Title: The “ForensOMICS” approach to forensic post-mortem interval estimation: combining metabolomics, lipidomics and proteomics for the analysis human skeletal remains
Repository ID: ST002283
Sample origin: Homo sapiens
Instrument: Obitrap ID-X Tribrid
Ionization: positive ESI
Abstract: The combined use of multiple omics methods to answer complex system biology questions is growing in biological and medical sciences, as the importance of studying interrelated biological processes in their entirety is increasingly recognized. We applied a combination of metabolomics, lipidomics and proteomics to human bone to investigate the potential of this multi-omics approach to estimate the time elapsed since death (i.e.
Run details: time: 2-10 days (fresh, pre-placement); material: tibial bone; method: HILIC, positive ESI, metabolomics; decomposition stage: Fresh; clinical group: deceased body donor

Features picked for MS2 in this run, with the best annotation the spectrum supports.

{"Spectrum": 1, "SelectedIonMz": 290.2469, "PrecursorCharge": "1+", "RtSeconds": 142, "Energy": 35, "peaks": [[219.173, 1.00, "C15H23O+ loss of C4H9N"], [203.142, 0.14, "C14H19O+ loss of C5H13N"], [72.080, 0.08, "C4H10N+"]]}
-> The ion is C19H32NO+. Class: Benzene and substituted derivatives. Estimated probability 0.99.

{"Spectrum": 2, "SelectedIonMz": 200.2367, "PrecursorCharge": "1+", "RtSeconds": 142, "Energy": 35, "peaks": [[200.236, 1.00, "C13H30N+ (precursor)"], [85.101, 0.01, "C6H13+"], [71.085, 0.01, "C5H11+"], [60.080, 0.24, "C3H10N+"], [58.065, 0.02, "C3H8N+"], [57.070, 0.07, "C4H9+"]]}
-> The ion is C13H30N+. Class: Organonitrogen compounds. Estimated probability 1.00.

{"Spectrum": 3, "SelectedIonMz": 273.1800, "PrecursorCharge": "1+", "RtSeconds": 144, "Energy": 35, "peaks": [[143.117, 0.15, "C7H15N2O+"], [142.086, 0.11, "C7H12NO2+"], [132.101, 0.33, "C6H14NO2+"], [128.070, 1.00, "C6H10NO2+"], [100.942, 0.06], [92.869, 0.07], [86.096, 0.55, "C5H12N+"], [85.064, 0.12, "C5H9O+"], [72.081, 0.07, "C4H10N+"], [59.060, 0.07, "C2H7N2+"], [57.070, 0.17, "C4H9+"]]}
-> Likely formula C13H24N2O4 ([M+H]+, ion C13H25N2O4+). Class: Carboxylic acids and derivatives. Estimated probability 0.99.

{"Spectrum": 4, "SelectedIonMz": 125.0703, "PrecursorCharge": "1+", "RtSeconds": 145, "Energy": 35, "peaks": [[125.070, 0.47, "C6H9N2O+ (precursor)"], [119.113, 0.08], [108.044, 0.17, "C6H6NO+ loss of NH3"], [108.033, 0.08], [107.060, 0.12, "C6H7N2+ loss of H2O"], [102.976, 0.09], [82.065, 1.00, "C5H8N+ loss of HNCO"], [80.049, 0.26, "C5H6N+ loss of CH3NO"], [68.049, 0.54, "C4H6N+ loss of C2H3NO"], [67.041, 0.23], [58.028, 0.25, "C2H4NO+ loss of C4H5N"], [55.014, 0.09], [53.038, 0.12, "C4H5+ loss of C2H4N2O"]]}
-> Likely formula C6H8N2O ([M+H]+, ion C6H9N2O+). Estimated probability 0.79.
Candidates, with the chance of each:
  6-methyl-1,6-diazabicyclo[3.2.0]hept-2-en-7-one, CN1C(=O)N2C=CCC12 as [M+H]+, p=13%
  3,4-dimethyl-1H-pyrimidin-3-ium-2-one, Cc1cc[nH]c(=O)[n+]1C as [M+H]+, p=8%
  1-methyl-4-methylidenepyrimidin-2-one, C=C1C=CN(C)C(=O)N1 as [M+H]+, p=6%
  4,6-dimethyl-1H-pyrimidin-2-one, Cc1cc(C)[nH]c(=O)n1 as [M+H]+, p=4%
  other, p=69%

{"Spectrum": 5, "SelectedIonMz": 170.1170, "PrecursorCharge": "1+", "RtSeconds": 147, "Energy": 35, "peaks": [[170.117, 0.23, "C9H16NO2+ (precursor)"], [135.080, 0.15, "C9H11O+ loss of H2O + NH3"], [125.095, 0.45, "C8H13O+ loss of CH3NO"], [124.111, 0.30, "C8H14N+ loss of CH2O2"], [122.014, 0.11], [107.085, 0.34, "C8H11+ loss of CH5NO2"], [97.101, 0.52, "C7H13+ loss of C2H3NO2"], [93.069, 0.13, "C7H9+ loss of C2H7NO2"], [93.057, 0.30, "C6H7N+•"], [86.060, 0.14, "C4H8NO+ loss of C5H8O"], [83.085, 0.53, "C6H11+ loss of C3H5NO2"], [82.065, 0.13, "C5H8N+ loss of C4H8O2"], [81.069, 0.29, "C6H9+ loss of C3H7NO2"], [79.054, 0.27, "C6H7+ loss of C3H9NO2"], [67.054, 0.16, "C5H7+"], [58.946, 0.10], [57.070, 0.27, "C4H9+"], [56.046, 0.11], [55.054, 1.00, "C4H7+"], [55.018, 0.10, "C3H3O+"]]}
-> The ion is C9H16NO2+. Estimated probability 1.00.

{"Spectrum": 6, "SelectedIonMz": 172.0963, "PrecursorCharge": "1+", "RtSeconds": 147, "Energy": 35, "peaks": [[172.096, 1.00, "C8H14NO3+ (precursor)"], [154.105, 0.03], [134.958, 0.02], [134.927, 0.02], [114.838, 0.02], [89.070, 0.03], [86.060, 0.05, "C4H8NO+ loss of C4H6O2"], [72.044, 0.03, "C3H6NO+"], [70.065, 0.03, "C4H8N+"], [69.033, 0.07, "C4H5O+"], [68.950, 0.02], [68.049, 0.29, "C4H6N+"], [57.033, 0.03, "C3H5O+"], [55.048, 0.02], [55.032, 0.02], [51.057, 0.03]]}
-> The ion is C8H14NO3+. Estimated probability 1.00.

{"Spectrum": 7, "SelectedIonMz": 296.1695, "PrecursorCharge": "1+", "RtSeconds": 148, "Energy": 35, "peaks": [[279.143, 0.23, "C12H23O7+ loss of NH3"], [269.159, 0.07, "C11H25O7+ loss of HCN"], [251.148, 0.13, "C11H23O6+ loss of CH3NO"], [220.136, 0.06], [207.122, 0.06, "C9H19O5+ loss of C3H7NO2"], [191.090, 0.09, "C8H15O5+"], [184.838, 0.05], [177.111, 0.13, "C8H17O4+"], [175.096, 0.13, "C8H15O4+"], [165.111, 0.05, "C7H17O4+"], [163.832, 0.05], [163.096, 0.05, "C7H15O4+"], [147.064, 0.12, "C6H11O4+"], [139.086, 0.27], [134.067, 0.05], [133.085, 0.17, "C6H13O3+"], [131.070, 0.32, "C6H11O3+"], [130.086, 0.05], [124.857, 0.05], [103.075, 0.09, "C5H11O2+"], [103.038, 1.00, "C4H7O3+"], [89.059, 0.51, "C4H9O2+"], [87.044, 0.57, "C4H7O2+"], [70.065, 0.16], [59.049, 0.14, "C3H7O+"]]}
-> The ion is C12H26NO7+. Estimated probability 0.91.

{"Spectrum": 8, "SelectedIonMz": 271.1280, "PrecursorCharge": "1+", "RtSeconds": 149, "Energy": 35, "peaks": [[260.043, 0.07], [211.105, 0.10], [180.023, 0.06], [130.086, 0.10, "C6H12NO2+"], [129.099, 0.06], [128.070, 1.00, "C6H10NO2+"], [116.070, 0.22, "C5H10NO2+"], [114.054, 0.19, "C5H8NO2+"], [84.080, 0.10, "C5H10N+"], [83.049, 0.09, "C5H7O+"], [77.049, 0.07], [76.942, 0.06], [72.080, 0.14, "C4H10N+"], [70.065, 0.67, "C4H8N+"], [59.887, 0.07]]}
-> Likely formula C12H18N2O5 ([M+H]+, ion C12H19N2O5+). Class: Carboxylic acids and derivatives. Estimated probability 0.97.
Candidates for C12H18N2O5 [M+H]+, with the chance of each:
  COC(=O)C1CCCN1C(=O)N1CCCC1C(=O)O, p=13%
  other, p=87%
